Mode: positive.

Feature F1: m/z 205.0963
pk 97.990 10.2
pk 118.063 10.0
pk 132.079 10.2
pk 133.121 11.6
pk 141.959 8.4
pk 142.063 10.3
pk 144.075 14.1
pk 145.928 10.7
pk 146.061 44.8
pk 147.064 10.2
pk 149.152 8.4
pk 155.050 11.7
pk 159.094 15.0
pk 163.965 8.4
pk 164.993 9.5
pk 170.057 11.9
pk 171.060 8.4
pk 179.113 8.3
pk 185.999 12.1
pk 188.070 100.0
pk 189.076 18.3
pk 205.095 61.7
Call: Ion formula C11H13N2O2+; adduct and structure open. Estimated probability 0.98. RT = 95 s.
Possible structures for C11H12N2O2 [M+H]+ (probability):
  Tryptophan, NC(Cc1c[nH]c2ccccc12)C(=O)O (0.18)
  something else (0.82)
Peak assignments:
  132.079 C9H10N+
  142.063 C10H8N+
  146.061 C9H8NO+
  188.070 C11H10NO2+
  205.095 C11H13N2O2+ (precursor)

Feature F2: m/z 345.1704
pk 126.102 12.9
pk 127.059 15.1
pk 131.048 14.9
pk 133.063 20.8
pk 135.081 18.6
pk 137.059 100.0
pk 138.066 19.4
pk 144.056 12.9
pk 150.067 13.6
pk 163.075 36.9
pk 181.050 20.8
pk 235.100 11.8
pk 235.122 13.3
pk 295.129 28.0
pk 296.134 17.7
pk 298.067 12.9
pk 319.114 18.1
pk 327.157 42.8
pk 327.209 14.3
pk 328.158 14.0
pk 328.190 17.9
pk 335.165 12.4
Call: Ion formula C20H25O5+; adduct and structure open. Estimated probability 0.98. RT = 182 s.
Peak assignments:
  131.048 C9H7O+
  133.063 C9H9O+
  135.081 C9H11O+
  137.059 C8H9O2+
  163.075 C10H11O2+
  181.050 C9H9O4+
  327.157 C20H23O4+

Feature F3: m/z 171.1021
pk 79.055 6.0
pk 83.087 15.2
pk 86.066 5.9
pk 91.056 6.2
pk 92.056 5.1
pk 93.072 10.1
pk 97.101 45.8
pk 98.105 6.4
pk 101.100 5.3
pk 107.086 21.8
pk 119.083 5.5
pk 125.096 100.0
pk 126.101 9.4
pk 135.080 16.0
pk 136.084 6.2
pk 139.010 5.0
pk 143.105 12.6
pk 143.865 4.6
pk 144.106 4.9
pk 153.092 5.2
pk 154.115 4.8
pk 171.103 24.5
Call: Ion formula C9H15O3+; adduct and structure open. Estimated probability 0.98. RT = 191 s.
Possible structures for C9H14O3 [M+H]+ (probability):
  3-butyl-3-methyloxolane-2,5-dione, CCCCC1(C)CC(=O)OC1=O (0.05)
  3,3,4,4-tetramethyloxane-2,6-dione, CC1(C)CC(=O)OC(=O)C1(C)C (0.05)
  3-methyl-3-propyloxane-2,6-dione, CCCC1(C)CCC(=O)OC1=O (0.03)
  something else (0.87)
Peak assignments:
  79.055 C6H7+
  83.087 C6H11+
  97.101 C7H13+
  107.086 C8H11+
  125.096 C8H13O+
  135.080 C9H11O+
  143.105 C8H15O2+
  153.092 C9H13O2+
  171.103 C9H15O3+ (precursor)

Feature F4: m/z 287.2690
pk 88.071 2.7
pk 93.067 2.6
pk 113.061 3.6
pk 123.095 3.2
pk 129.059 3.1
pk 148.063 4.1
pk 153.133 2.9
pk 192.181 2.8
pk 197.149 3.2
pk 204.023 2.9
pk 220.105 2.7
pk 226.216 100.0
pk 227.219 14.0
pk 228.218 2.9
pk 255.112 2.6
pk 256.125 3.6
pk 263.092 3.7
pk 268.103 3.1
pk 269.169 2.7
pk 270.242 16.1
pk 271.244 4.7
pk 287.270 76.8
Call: Likely formula C16H34N2O2 ([M+H]+, ion C16H35N2O2+). Estimated probability 0.94. RT = 279 s.
Possible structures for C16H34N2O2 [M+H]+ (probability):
  N-[2-(2-hydroxyethylamino)ethyl]dodecanamide, CCCCCCCCCCCC(=O)NCCNCCO (0.47)
  N-(2-aminoethyl)-N-(2-hydroxyethyl)dodecanamide, CCCCCCCCCCCC(=O)N(CCN)CCO (0.05)
  something else (0.48)
Peak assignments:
  226.216 C14H28NO+
  270.242 C16H32NO2+
  287.270 C16H35N2O2+ (precursor)

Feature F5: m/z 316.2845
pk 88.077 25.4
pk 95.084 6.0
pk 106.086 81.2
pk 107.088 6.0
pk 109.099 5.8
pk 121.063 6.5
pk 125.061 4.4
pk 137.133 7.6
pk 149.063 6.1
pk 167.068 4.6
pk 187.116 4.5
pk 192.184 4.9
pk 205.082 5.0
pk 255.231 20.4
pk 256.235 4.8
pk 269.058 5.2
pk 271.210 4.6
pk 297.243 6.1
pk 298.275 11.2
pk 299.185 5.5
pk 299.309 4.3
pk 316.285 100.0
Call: Likely formula C18H37NO3 ([M+H]+, ion C18H38NO3+). Likely class: Fatty Acyls. Estimated probability 0.95. RT = 360 s.
Possible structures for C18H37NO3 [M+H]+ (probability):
  N,N-bis(2-hydroxyethyl)tetradecanamide, CCCCCCCCCCCCCC(=O)N(CCO)CCO (0.45)
  something else (0.55)
Peak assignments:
  88.077 C4H10NO+
  95.084 C7H11+
  106.086 C4H12NO2+
  109.099 C8H13+
  121.063 C8H9O+
  125.061 C7H9O2+
  137.133 C10H17+
  255.231 C16H31O2+
  298.275 C18H36NO2+
  316.285 C18H38NO3+ (precursor)

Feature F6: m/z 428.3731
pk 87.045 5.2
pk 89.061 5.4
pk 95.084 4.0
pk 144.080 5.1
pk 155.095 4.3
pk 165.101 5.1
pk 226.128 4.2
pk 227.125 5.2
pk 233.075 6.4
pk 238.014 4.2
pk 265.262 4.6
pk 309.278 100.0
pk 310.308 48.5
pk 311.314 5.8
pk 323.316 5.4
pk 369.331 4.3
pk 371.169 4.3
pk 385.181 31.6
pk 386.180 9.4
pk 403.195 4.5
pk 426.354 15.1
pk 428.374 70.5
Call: Ion formula C25H50NO4+; adduct and structure open. Estimated probability 0.99. RT = 380 s.
Possible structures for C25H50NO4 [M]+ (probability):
  CCCCCCCCC=CCCCCCCCC(=O)OCC[N+](C)(CCO)CCO (0.19)
  something else (0.81)
Peak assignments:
  87.045 C4H7O2+
  95.084 C7H11+
  144.080 C10H10N+
  227.125 C12H19O4+
  309.278 C20H37O2+
  310.308 C20H40NO+
  428.374 C25H50NO4+ (precursor)

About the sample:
Source: Homo sapiens
MS platform: maXis
Sample metadata: method: maXis Impact, ESI positive; material: phone surface swab; extract: ethanol-water (1:1); time: 4 months after first collection (Time2)
Project: Trace detection 10 volunteers 4 months later Time2
MassIVE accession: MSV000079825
